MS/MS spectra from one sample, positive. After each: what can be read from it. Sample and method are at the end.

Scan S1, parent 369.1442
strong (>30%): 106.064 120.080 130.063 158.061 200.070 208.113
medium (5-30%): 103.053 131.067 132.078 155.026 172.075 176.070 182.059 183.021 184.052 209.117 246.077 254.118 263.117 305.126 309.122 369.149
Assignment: Likely formula C20H20N2O5 ([M+H]+, ion C20H21N2O5+). Confidence 0.94. Retention time: 4.1 min.
Chance of each structure for C20H20N2O5 [M+H]+: O=C(O)CC(N=Cc1ccccc1)C(=O)NC(Cc1ccccc1)C(=O)O (in silico) (0.13); O=C(O)CC1NC(c2ccccc2)N(C(Cc2ccccc2)C(=O)O)C1=O (in silico) (0.05); something else (0.82)
Peak assignments: m/z 103.053 C8H7+; m/z 106.064 C7H8N+; m/z 120.080 C8H10N+; m/z 130.063 C9H8N+; m/z 172.075 C11H10NO+ loss of C9H11NO4; m/z 176.070 C10H10NO2+ loss of C10H11NO3; m/z 182.059 C12H8NO+ loss of C8H13NO4; m/z 184.052 C12H8O2+•; m/z 200.070 C12H10NO2+ loss of C8H11NO3; m/z 246.077 C16H10N2O+•; m/z 263.117 C17H15N2O+ loss of C3H6O4; m/z 305.126 C19H17N2O2+ loss of CH2O2 + H2O; m/z 309.122 C18H17N2O3+ loss of C2H4O2

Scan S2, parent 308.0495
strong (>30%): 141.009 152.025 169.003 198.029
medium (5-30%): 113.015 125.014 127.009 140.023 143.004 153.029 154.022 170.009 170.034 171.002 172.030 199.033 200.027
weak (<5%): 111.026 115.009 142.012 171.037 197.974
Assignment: C15H14ClNO2S, seen as [M+H]+; assigned to Clopidogrel carboxylic acid, O=C(O)C(c1ccccc1Cl)N1CCc2sccc2C1. Confidence 0.94. Retention time: 3.2 min.
Chance of each structure for C15H14ClNO2S [M+H]+: Clopidogrel carboxylic acid, O=C(O)C(c1ccccc1Cl)N1CCc2sccc2C1 (0.94); something else (0.06)
Peak assignments: m/z 113.015 C6H6Cl+ (piece *c1ccccc1Cl); m/z 125.014 C7H6Cl+ chlorobenzyl; m/z 141.009 C7H6ClO+ loss of C8H9NOS; m/z 152.025 C8H7ClN+ loss of C7H8O2S; m/z 169.003 C8H6ClO2+ (piece *C(C(=O)O)c1ccccc1Cl); m/z 170.034 C11H6O2+•; m/z 171.002 C8H8ClS+ loss of C7H7NO2; m/z 200.027 C12H8OS+•

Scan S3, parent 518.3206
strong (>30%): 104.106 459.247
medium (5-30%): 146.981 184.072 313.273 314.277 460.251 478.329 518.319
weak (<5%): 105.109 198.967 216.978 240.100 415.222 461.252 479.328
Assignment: Tentative: LPC 16:0 (C24H50NO7P, [M+Na]+). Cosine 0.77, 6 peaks. Retention time: 6.6 min.
Peak assignments: m/z 104.106 C5H14NO+; m/z 146.981 C2H5NaO4P+; m/z 313.273 C19H37O3+; m/z 459.247 C21H41NaO7P+ loss of C3H9N; m/z 518.319 C24H50NNaO7P+ (precursor)

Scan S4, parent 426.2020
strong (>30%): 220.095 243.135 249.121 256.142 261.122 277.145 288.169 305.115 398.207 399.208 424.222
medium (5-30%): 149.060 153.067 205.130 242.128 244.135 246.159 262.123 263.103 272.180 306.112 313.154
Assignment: No confident match or formula. Retention time: 4.3 min.

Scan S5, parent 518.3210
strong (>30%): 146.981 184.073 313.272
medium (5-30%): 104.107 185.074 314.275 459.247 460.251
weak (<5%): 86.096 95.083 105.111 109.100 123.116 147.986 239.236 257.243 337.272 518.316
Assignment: Composition C24H50NNaO7P+; not identified further. Confidence 1.00. Retention time: 6.5 min.
Peak assignments: m/z 146.981 C2H5NaO4P+; m/z 313.272 C19H37O3+; m/z 337.272 C21H37O3+ loss of C3H13NNaO4P; m/z 459.247 C21H41NaO7P+ loss of C3H9N; m/z 518.316 C24H50NNaO7P+ (precursor)

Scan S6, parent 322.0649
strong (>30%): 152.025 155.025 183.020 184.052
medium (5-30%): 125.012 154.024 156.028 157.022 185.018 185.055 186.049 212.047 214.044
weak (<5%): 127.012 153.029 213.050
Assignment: Neutral formula C16H16ClNO2S ([M+H]+); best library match Clopidogrel, SMILES COC(=O)C(c1ccccc1Cl)N1CCc2sccc2C1. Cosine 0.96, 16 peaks. Retention time: 5.2 min.
Peak assignments: m/z 152.025 C8H7ClN+ loss of C8H10O2S; m/z 155.025 C8H8ClO+ loss of C8H9NOS; m/z 183.020 C9H8ClO2+ (piece *C(C(=O)OC)c1ccccc1Cl); m/z 184.052 C9H11ClNO+ loss of C7H6OS; m/z 185.018 C9H10ClS+ loss of C7H7NO2; m/z 186.049 C12H10S+•; m/z 212.047 C10H11ClNO2+ loss of C6H6S; m/z 214.044 C10H13ClNS+ loss of C6H4O2

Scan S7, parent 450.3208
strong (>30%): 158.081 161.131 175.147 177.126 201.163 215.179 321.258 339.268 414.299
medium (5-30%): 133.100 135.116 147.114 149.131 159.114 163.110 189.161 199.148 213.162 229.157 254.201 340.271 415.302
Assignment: Formula C26H43NO5, ion [M+H]+. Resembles Glycoursodeoxycholic acid (CC(CCC(=O)NCC(=O)O)C1CCC2C3C(O)CC4CC(O)CCC4(C)C3CCC12C) but not peak for peak; possibly an isomer. Ambiguous: glycodeoxycholic acid (CC(CCC(=O)NCC(=O)O)C1CCC2C3CCC4CC(O)CCC4(C)C3CC(O)C12C) fits too. Retention time: 5.3 min.
Peak assignments: m/z 133.100 C10H13+; m/z 135.116 C10H15+; m/z 149.131 C11H17+; m/z 158.081 C7H12NO3+; m/z 161.131 C12H17+; m/z 163.110 C11H15O+; m/z 175.147 C13H19+; m/z 177.126 C12H17O+; m/z 201.163 C15H21+; m/z 213.162 C16H21+; m/z 215.179 C16H23+; m/z 229.157 C16H21O+; m/z 321.258 C24H33+ loss of C2H11NO5; m/z 339.268 C24H35O+ loss of C2H9NO4; m/z 414.299 C26H40NO3+ loss of 2 H2O

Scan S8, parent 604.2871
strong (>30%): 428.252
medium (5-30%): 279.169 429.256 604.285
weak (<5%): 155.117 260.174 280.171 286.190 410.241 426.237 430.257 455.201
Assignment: Likely formula C30H41N3O10 ([M+H]+, ion C30H42N3O10+). Confidence 0.98. Retention time: 3.7 min.
Chance of each structure for C30H41N3O10 [M+H]+: COc1ccccc1OCC(CN1CCN(CC(=O)Nc2c(C)cccc2C)CC1)OC1OC(C(=O)O)C(O)C(O)C1O (in silico) (0.16); something else (0.84)
Peak assignments: m/z 155.117 C8H15N2O+; m/z 279.169 C15H23N2O3+; m/z 428.252 C24H34N3O4+ loss of C6H8O6; m/z 604.285 C30H42N3O10+ (precursor)

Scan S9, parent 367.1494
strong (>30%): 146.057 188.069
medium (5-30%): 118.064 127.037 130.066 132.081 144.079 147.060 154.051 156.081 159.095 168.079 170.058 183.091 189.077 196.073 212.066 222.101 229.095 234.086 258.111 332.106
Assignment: C17H22N2O7, [M+H]+: 1-beta-D-Glucopyranosyl-L-tryptophan or an isomer (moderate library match). NC(Cc1cn(C2OC(CO)C(O)C(O)C2O)c2ccccc12)C(=O)O. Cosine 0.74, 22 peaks. Retention time: 0.8 min.
Peak assignments: m/z 118.064 C8H8N+; m/z 132.081 C9H10N+; m/z 156.081 C11H10N+; m/z 168.079 C12H10N+ loss of C5H13NO7; m/z 170.058 C11H8NO+ loss of C6H15NO6; m/z 183.091 C12H11N2+ loss of C5H12O7; m/z 188.069 C11H10NO2+ loss of C6H13NO5; m/z 229.095 C13H13N2O2+ loss of C4H10O5; m/z 258.111 C15H16NO3+ loss of C2H7NO4

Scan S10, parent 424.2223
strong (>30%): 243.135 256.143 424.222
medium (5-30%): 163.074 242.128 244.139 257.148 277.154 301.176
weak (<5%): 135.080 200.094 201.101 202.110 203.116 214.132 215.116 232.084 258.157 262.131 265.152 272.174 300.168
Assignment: Likely formula C24H29N3O4 ([M+H]+, ion C24H30N3O4+). Confidence 0.95. Retention time: 4.2 min.
Peak assignments: m/z 163.074 C10H11O2+; m/z 215.116 C13H15N2O+; m/z 242.128 C14H16N3O+ loss of C10H14O3; m/z 243.135 C16H19O2+ loss of C8H11N3O2; m/z 256.143 C15H18N3O+ loss of C9H12O3; m/z 258.157 C15H20N3O+ loss of C9H10O3; m/z 262.131 C17H16N3+ loss of C7H14O4; m/z 277.154 C15H21N2O3+ loss of C9H9NO; m/z 424.222 C24H30N3O4+ (precursor)

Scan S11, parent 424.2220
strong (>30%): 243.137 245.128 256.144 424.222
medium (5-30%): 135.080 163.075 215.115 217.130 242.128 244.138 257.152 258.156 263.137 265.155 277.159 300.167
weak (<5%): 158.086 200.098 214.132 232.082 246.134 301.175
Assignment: Likely formula C24H29N3O4 ([M+H]+, ion C24H30N3O4+). Confidence 0.94. Retention time: 4.8 min.
Peak assignments: m/z 135.080 C9H11O+; m/z 163.075 C10H11O2+; m/z 215.115 C13H15N2O+; m/z 242.128 C14H16N3O+ loss of C10H14O3; m/z 243.137 C16H19O2+ loss of C8H11N3O2; m/z 245.128 C14H17N2O2+ loss of C10H13NO2; m/z 256.144 C15H18N3O+ loss of C9H12O3; m/z 257.152 C17H21O2+ loss of C7H9N3O2; m/z 263.137 C14H19N2O3+ loss of C10H11NO; m/z 424.222 C24H30N3O4+ (precursor)

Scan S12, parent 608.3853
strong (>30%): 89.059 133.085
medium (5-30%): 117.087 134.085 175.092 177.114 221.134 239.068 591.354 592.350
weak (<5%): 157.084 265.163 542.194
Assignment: Composition C26H58NO14+; not identified further. Confidence 1.00. Retention time: 3.4 min.
Peak assignments: m/z 89.059 C4H9O2+; m/z 133.085 C6H13O3+; m/z 157.084 C8H13O3+; m/z 177.114 C11H15NO+•; m/z 239.068 C15H11O3+; m/z 265.163 C12H25O6+; m/z 591.354 C26H55O14+ loss of NH3; m/z 592.350 C25H54NO14+ loss of CH4

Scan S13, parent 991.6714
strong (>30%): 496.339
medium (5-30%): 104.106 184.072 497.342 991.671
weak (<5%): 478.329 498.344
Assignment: Composition C48H101N2O14P2+; not identified further. Confidence 0.98. Retention time: 6.6 min.
Peak assignments: m/z 104.106 C5H14NO+; m/z 184.072 C5H15NO4P+; m/z 991.671 C48H101N2O14P2+ (precursor)

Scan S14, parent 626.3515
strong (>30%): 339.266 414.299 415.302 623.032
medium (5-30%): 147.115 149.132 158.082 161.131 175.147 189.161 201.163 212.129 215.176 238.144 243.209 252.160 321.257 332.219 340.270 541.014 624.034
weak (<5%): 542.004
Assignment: Likely formula C32H51NO11 ([M+H]+, ion C32H52NO11+). Confidence 0.93. Retention time: 4.8 min.
Chance of each structure for C32H51NO11 [M+H]+: Glycochenodeoxycholic acid 3-glucuronide, CC(CCC(=O)NCC(=O)O)C1CCC2C3C(O)CC4CC(OC5OC(C(=O)O)C(O)C(O)C5O)CCC4(C)C3CCC12C (0.23); CC(CCC(=O)NCC(=O)O)C1CCC2C3CCC4CC(OC5OC(C(=O)O)C(O)C(O)C5O)CCC4(C)C3CC(O)C12C (in silico) (0.08); something else (0.69)
Peak assignments: m/z 147.115 C11H15+; m/z 149.132 C11H17+; m/z 161.131 C12H17+; m/z 175.147 C13H19+; m/z 201.163 C15H21+; m/z 238.144 C13H20NO3+; m/z 243.209 C18H27+; m/z 321.257 C24H33+; m/z 332.219 C20H30NO3+; m/z 339.266 C24H35O+; m/z 414.299 C26H40NO3+

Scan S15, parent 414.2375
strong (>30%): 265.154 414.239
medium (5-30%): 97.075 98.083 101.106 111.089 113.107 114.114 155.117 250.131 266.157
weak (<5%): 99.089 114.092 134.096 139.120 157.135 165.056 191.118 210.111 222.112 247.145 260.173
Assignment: [M+H]+ of C23H31N3O4: Cc1cccc(C)c1NC(=O)CN1CCN(CC(O)COc2ccccc2O)CC1, or an isomer much like it. Confidence 0.95. Retention time: 3.6 min.
Chance of each structure for C23H31N3O4 [M+H]+: Cc1cccc(C)c1NC(=O)CN1CCN(CC(O)COc2ccccc2O)CC1 (0.30); Cc1cccc(C)c1NC(=O)CN1CCN(CC(O)COc2ccc(O)cc2)CC1 (in silico) (0.11); something else (0.59)
Peak assignments: m/z 97.075 C5H9N2+; m/z 101.106 C5H13N2+; m/z 113.107 C6H13N2+; m/z 155.117 C8H15N2O+; m/z 247.145 C19H19+ loss of C4H13N3O4; m/z 250.131 C16H16N3+ loss of C7H16O4; m/z 265.154 C14H21N2O3+ loss of C9H11NO; m/z 414.239 C23H32N3O4+ (precursor)

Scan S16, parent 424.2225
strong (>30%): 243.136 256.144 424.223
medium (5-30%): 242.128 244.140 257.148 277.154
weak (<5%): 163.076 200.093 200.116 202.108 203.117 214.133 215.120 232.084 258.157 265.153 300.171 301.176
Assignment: Likely formula C24H29N3O4 ([M+H]+, ion C24H30N3O4+). Confidence 0.95. Retention time: 4.2 min.
Peak assignments: m/z 242.128 C14H16N3O+ loss of C10H14O3; m/z 243.136 C16H19O2+ loss of C8H11N3O2; m/z 256.144 C15H18N3O+ loss of C9H12O3; m/z 265.153 C14H21N2O3+ loss of C10H9NO; m/z 277.154 C15H21N2O3+ loss of C9H9NO; m/z 300.171 C22H22N+ loss of C2H8N2O4; m/z 424.223 C24H30N3O4+ (precursor)

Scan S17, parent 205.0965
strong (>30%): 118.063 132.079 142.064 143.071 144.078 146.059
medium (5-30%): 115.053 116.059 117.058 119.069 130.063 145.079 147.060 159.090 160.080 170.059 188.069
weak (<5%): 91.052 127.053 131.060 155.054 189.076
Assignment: [M+H]+, C11H12N2O2, C(=O)(O)C(N)Cc1c[nH]c2ccccc12, Tryptophan [level 2]. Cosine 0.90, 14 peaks. Retention time: 0.8 min.
Peak assignments: m/z 115.053 C9H7+ loss of C2H6N2O2; m/z 118.063 C8H8N+ (piece *c1c[nH]c2ccccc12); m/z 127.053 C10H7+ loss of CH6N2O2; m/z 130.063 C9H8N+ indolylmethyl (quinolinium); m/z 132.079 C9H10N+ (piece *Cc1c[nH]c2ccccc12); m/z 142.064 C10H8N+ loss of CH5NO2; m/z 143.071 C10H9N+•; m/z 146.059 C9H8NO+ loss of C2H5NO; m/z 159.090 C10H11N2+ tryptophan immonium; m/z 170.059 C11H8NO+ loss of H2O + NH3; m/z 188.069 C11H10NO2+ loss of NH3

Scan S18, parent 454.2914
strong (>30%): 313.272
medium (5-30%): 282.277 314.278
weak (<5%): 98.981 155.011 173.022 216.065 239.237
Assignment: [M+H]+ of LPE 16:0, C21H44NO7P (rule-based lipid annotation). Retention time: 6.4 min.
Peak assignments: m/z 282.277 C18H36NO+ loss of C3H9O6P; m/z 313.272 C19H37O3+ loss of C2H8NO4P

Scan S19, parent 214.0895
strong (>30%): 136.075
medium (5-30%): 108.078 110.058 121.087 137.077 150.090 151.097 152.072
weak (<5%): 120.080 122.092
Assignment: Likely formula C10H15NO2S ([M+H]+, ion C10H16NO2S+). Class: Pyridines and derivatives. Confidence 0.97. Retention time: 0.7 min.
Chance of each structure for C10H15NO2S [M+H]+: 4-methoxy-3,5-dimethyl-2-(methylsulfinylmethyl)pyridine, COc1c(C)cnc(CS(C)=O)c1C (0.36); something else (0.64)
Peak assignments: m/z 110.058 C6H8NO+ loss of C4H8OS; m/z 136.075 C8H10NO+ loss of C2H6OS; m/z 150.090 C9H12NO+ loss of CH4OS

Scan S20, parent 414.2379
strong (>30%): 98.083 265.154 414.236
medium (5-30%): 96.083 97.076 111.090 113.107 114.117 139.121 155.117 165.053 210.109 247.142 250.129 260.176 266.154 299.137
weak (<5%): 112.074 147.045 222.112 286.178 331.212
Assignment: [M+H]+ of C23H31N3O4: Cc1cccc(C)c1NC(=O)CN1CCN(CC(O)COc2ccccc2O)CC1, or an isomer much like it. Confidence 0.94. Retention time: 3.6 min.
Chance of each structure for C23H31N3O4 [M+H]+: Cc1cccc(C)c1NC(=O)CN1CCN(CC(O)COc2ccccc2O)CC1 (0.30); Cc1cccc(C)c1NC(=O)CN1CCN(CC(O)COc2ccc(O)cc2)CC1 (in silico) (0.11); something else (0.59)
Peak assignments: m/z 97.076 C5H9N2+; m/z 111.090 C6H11N2+; m/z 113.107 C6H13N2+; m/z 139.121 C8H15N2+; m/z 155.117 C8H15N2O+; m/z 165.053 C9H9O3+; m/z 222.112 C12H16NO3+ loss of C11H16N2O; m/z 247.142 C14H19N2O2+ loss of C9H13NO2; m/z 250.129 C13H18N2O3+•; m/z 265.154 C14H21N2O3+ loss of C9H11NO; m/z 286.178 C18H24NO2+ loss of C5H8N2O2; m/z 299.137 C17H19N2O3+ loss of C6H13NO; m/z 414.236 C23H32N3O4+ (precursor)

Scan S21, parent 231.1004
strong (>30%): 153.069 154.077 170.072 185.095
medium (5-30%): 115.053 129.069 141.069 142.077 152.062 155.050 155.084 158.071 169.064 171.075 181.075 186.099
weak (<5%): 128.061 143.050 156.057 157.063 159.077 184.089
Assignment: Likely formula C14H14O3 ([M+H]+, ion C14H15O3+). Confidence 0.96. Retention time: 5.0 min.
Peak assignments: m/z 115.053 C9H7+ loss of C5H8O3; m/z 129.069 C10H9+ loss of C4H6O3; m/z 141.069 C11H9+ loss of C3H6O3; m/z 142.077 C11H10+•; m/z 152.062 C12H8+•; m/z 153.069 C12H9+ loss of C2H6O3; m/z 154.077 C12H10+•; m/z 155.084 C12H11+ loss of C2H4O3; m/z 158.071 C11H10O+•; m/z 169.064 C12H9O+ loss of C2H6O2; m/z 170.072 C12H10O+•; m/z 185.095 C13H13O+ loss of CH2O2

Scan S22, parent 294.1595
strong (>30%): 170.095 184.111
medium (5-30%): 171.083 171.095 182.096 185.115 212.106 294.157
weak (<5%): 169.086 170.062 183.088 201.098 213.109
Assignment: Level 2: ondansetron | C18H19N3O | [M+H]+ | Cc1nccn1CC1CCc2c(c3ccccc3n2C)C1=O. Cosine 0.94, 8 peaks. Retention time: 3.5 min.
Peak assignments: m/z 170.095 C12H12N+ loss of C6H8N2O; m/z 182.096 C13H12N+ loss of C5H8N2O; m/z 184.111 C13H14N+ loss of C5H6N2O; m/z 212.106 C14H14NO+ (piece *CC1CCc2c(c3ccccc3n2C)C1=O); m/z 294.157 C18H20N3O+ (precursor)

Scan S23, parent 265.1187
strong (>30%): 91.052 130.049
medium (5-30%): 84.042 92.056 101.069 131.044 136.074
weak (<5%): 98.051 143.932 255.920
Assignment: [M+H]+ of Phenylacetylglutamine (C13H16N2O4); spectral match. NC(=O)CCC(NC(=O)Cc1ccccc1)C(=O)O. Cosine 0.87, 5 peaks. Retention time: 1.6 min.
Peak assignments: m/z 130.049 C5H8NO3+ (piece *C(CCC(N)=O)C(=O)O); m/z 136.074 C8H10NO+ (piece *NC(=O)Cc1ccccc1)

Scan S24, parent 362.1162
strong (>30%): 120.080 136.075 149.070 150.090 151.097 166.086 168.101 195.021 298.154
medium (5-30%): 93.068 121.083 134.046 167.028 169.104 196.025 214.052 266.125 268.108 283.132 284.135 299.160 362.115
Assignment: C17H19N3O4S, [M+H]+: Omeprazole sulfone or an isomer (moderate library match). COc1ccc2[nH]c(S(=O)(=O)Cc3ncc(C)c(OC)c3C)nc2c1. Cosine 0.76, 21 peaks. Retention time: 3.9 min.
Peak assignments: m/z 120.080 C8H10N+; m/z 136.075 C8H10NO+; m/z 149.070 C8H9N2O+; m/z 150.090 C9H12NO+; m/z 166.086 C9H12NO2+ loss of C8H8N2O2S; m/z 168.101 C9H14NO2+ loss of C8H6N2O2S; m/z 214.052 C9H12NO3S+ loss of C8H8N2O; m/z 298.154 C17H20N3O2+ loss of O2S; m/z 362.115 C17H20N3O4S+ (precursor)

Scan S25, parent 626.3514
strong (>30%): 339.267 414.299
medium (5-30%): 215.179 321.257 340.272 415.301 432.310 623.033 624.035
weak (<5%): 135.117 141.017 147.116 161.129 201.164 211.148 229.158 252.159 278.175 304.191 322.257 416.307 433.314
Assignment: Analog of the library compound (CC(CCC(=O)O)C1CCC2C3CCC4CC(OC5OC(C(=O)O)C(O)C(O)C5O)CCC4(C)C3CC(O)C12C); mass difference +57.0215, +C2H3NO. Ion C32H52NO11+, neutral C32H51NO11. The link is tentative. Retention time: 4.8 min.
Peak assignments: m/z 135.117 C10H15+; m/z 141.017 C6H5O4+; m/z 147.116 C11H15+; m/z 211.148 C16H19+; m/z 215.179 C16H23+; m/z 229.158 C16H21O+; m/z 321.257 C24H33+; m/z 322.257 C16H36NO5+; m/z 339.267 C24H35O+; m/z 414.299 C26H40NO3+

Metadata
Sample origin: Homo sapiens
Instrument: maXis
Material: plasma
Dataset: S aureus infection biomarkers
